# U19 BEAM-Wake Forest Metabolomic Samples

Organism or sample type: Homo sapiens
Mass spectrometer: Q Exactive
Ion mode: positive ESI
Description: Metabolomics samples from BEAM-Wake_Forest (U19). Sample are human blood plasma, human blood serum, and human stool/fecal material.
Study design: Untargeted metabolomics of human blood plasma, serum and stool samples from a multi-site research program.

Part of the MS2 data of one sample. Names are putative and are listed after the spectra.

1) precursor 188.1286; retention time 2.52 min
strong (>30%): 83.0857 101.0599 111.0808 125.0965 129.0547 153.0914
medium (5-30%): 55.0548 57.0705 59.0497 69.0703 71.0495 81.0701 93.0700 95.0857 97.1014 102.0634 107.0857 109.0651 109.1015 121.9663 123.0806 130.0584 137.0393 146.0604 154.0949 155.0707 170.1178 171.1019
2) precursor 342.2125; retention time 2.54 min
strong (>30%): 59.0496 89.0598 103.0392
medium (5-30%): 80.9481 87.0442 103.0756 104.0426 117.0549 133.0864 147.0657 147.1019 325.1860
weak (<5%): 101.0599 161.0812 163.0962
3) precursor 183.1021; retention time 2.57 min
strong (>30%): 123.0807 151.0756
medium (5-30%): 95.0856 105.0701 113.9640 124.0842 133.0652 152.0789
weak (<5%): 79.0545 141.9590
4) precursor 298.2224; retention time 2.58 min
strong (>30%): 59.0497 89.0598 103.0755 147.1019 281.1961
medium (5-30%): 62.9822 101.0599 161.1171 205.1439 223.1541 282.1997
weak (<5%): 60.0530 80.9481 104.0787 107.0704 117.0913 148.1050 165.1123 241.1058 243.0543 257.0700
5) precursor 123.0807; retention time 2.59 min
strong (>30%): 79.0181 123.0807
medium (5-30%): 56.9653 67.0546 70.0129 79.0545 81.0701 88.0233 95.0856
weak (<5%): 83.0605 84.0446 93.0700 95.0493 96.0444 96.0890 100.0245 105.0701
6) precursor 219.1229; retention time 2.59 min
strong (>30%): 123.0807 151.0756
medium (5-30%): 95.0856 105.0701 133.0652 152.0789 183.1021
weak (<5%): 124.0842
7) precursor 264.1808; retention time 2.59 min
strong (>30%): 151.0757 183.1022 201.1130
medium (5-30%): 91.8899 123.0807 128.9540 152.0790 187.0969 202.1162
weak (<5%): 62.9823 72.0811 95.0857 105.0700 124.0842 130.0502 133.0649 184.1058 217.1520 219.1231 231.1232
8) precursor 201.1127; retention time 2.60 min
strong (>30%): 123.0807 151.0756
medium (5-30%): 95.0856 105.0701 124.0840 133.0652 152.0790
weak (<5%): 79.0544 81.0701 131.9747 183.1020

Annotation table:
1 (188.1286): The ion is C9H18NO3+.
Peaks:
  55.0548 C4H7+
  57.0705 C4H9+
  59.0497 C3H7O+
  69.0703 C5H9+
  71.0495 C4H7O+
  81.0701 C6H9+
  83.0857 C6H11+
  93.0700 C7H9+ (C2H9NO3 lost)
  95.0857 C7H11+ (C2H7NO3 lost)
  97.1014 C7H13+ (C2H5NO3 lost)
  101.0599 C5H9O2+ (C4H9NO lost)
  107.0857 C8H11+ (CH7NO3 lost)
  109.0651 C7H9O+ (C2H9NO2 lost)
  109.1015 C8H13+ (CH5NO3 lost)
  111.0808 C7H11O+ (C2H7NO2 lost)
  123.0806 C8H11O+ (CH7NO2 lost)
  125.0965 C8H13O+ (CH5NO2 lost)
  129.0547 C6H9O3+ (C3H9N lost)
  153.0914 C9H13O2+ (H2O + NH3 lost)
  170.1178 C9H16NO2+ (H2O lost)
  171.1019 C9H15O3+ (NH3 lost)
2 (342.2125): C14H32NO8+; most likely C14H28O8 as [M+NH4]+. No structure assigned. Likely class: Carboxylic acids and derivatives.
Peaks:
  59.0496 C3H7O+
  87.0442 C4H7O2+
  89.0598 C4H9O2+
  103.0392 C4H7O3+
  103.0756 C5H11O2+
  117.0549 C5H9O3+
  133.0864 C6H13O3+
  147.0657 C6H11O4+
  147.1019 C7H15O3+
  325.1860 C14H29O8+ (NH3 lost)
Ranked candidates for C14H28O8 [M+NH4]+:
  COCCOCCOCCOCCOCCOCC(=O)OC (48%)
  COCCOCCOCCOCCOCCOCCC(=O)O (4%)
  none of these (48%)
3 (183.1021): The ion is C10H15O3+. May be an in-source fragment.
Peaks:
  79.0545 C6H7+
  95.0856 C7H11+ (C3H4O3 lost)
  105.0701 C8H9+ (C2H6O3 lost)
  123.0807 C8H11O+ (C2H4O2 lost)
  133.0652 C9H9O+ (CH6O2 lost)
  151.0756 C9H11O2+ (CH4O lost)
4 (298.2224): C13H32NO6+; most likely C13H28O6 as [M+NH4]+. No structure assigned.
Peaks:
  59.0497 C3H7O+
  89.0598 C4H9O2+
  101.0599 C5H9O2+
  103.0755 C5H11O2+
  117.0913 C6H13O2+
  147.1019 C7H15O3+
  161.1171 C8H17O3+
  165.1123 C7H17O4+
  205.1439 C10H21O4+ (C3H11NO2 lost)
  223.1541 C10H23O5+ (C3H9NO lost)
  281.1961 C13H29O6+ (NH3 lost)
Ranked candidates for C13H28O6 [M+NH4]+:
  COCCOCCCOCCOCCOCCOC (in silico) (9%)
  OCCCOCCCOCCCOCCOCCO (in silico) (3%)
  none of these (88%)
5 (123.0807): The ion is C8H11O+. May be an in-source fragment.
Peaks:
  67.0546 C5H7+ (C3H4O lost)
  79.0181 C5H3O+ (C3H8 lost)
  79.0545 C6H7+ (C2H4O lost)
  81.0701 C6H9+ (C2H2O lost)
  93.0700 C7H9+ (CH2O lost)
  95.0493 C6H7O+ (C2H4 lost)
  95.0856 C7H11+ (CO lost)
  105.0701 C8H9+ (H2O lost)
  123.0807 C8H11O+ (precursor)
6 (219.1229): C10H19O5+; most likely C10H18O5 as [M+H]+. No structure assigned. Likely class: Hydroxy acids and derivatives.
Peaks:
  95.0856 C7H11+
  105.0701 C8H9+
  123.0807 C8H11O+ (C2H8O4 lost)
  133.0652 C9H9O+ (CH10O4 lost)
  151.0756 C9H11O2+ (CH8O3 lost)
  183.1021 C10H15O3+ (2 H2O lost)
7 (264.1808): C12H26NO5+; most likely C12H22O5 as [M+NH4]+. No structure assigned.
Peaks:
  95.0857 C7H11+
  123.0807 C8H11O+
  133.0649 C9H9O+
  151.0757 C9H11O2+
  183.1022 C10H15O3+ (C2H11NO2 lost)
  187.0969 C9H15O4+ (C3H11NO lost)
  201.1130 C10H17O4+ (C2H9NO lost)
  219.1231 C10H19O5+ (C2H7N lost)
8 (201.1127): C10H17O4+; most likely C10H16O4 as [M+H]+. No structure assigned.
Peaks:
  79.0544 C6H7+
  81.0701 C6H9+
  95.0856 C7H11+
  105.0701 C8H9+ (C2H8O4 lost)
  123.0807 C8H11O+ (C2H6O3 lost)
  133.0652 C9H9O+ (CH8O3 lost)
  151.0756 C9H11O2+ (CH6O2 lost)
Ranked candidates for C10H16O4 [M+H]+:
  COC(=O)C1C(CC=O)CC(O)C1C (13%)
  COC(=O)C1CC2CCC1C(O)C2O (5%)
  2-(4-methoxycarbonylcyclohexyl)acetic acid, COC(=O)C1CCC(CC(=O)O)CC1 (4%)
  methyl 5-(5-oxooxolan-2-yl)pentanoate, COC(=O)CCCCC1CCC(=O)O1 (3%)
  none of these (75%)
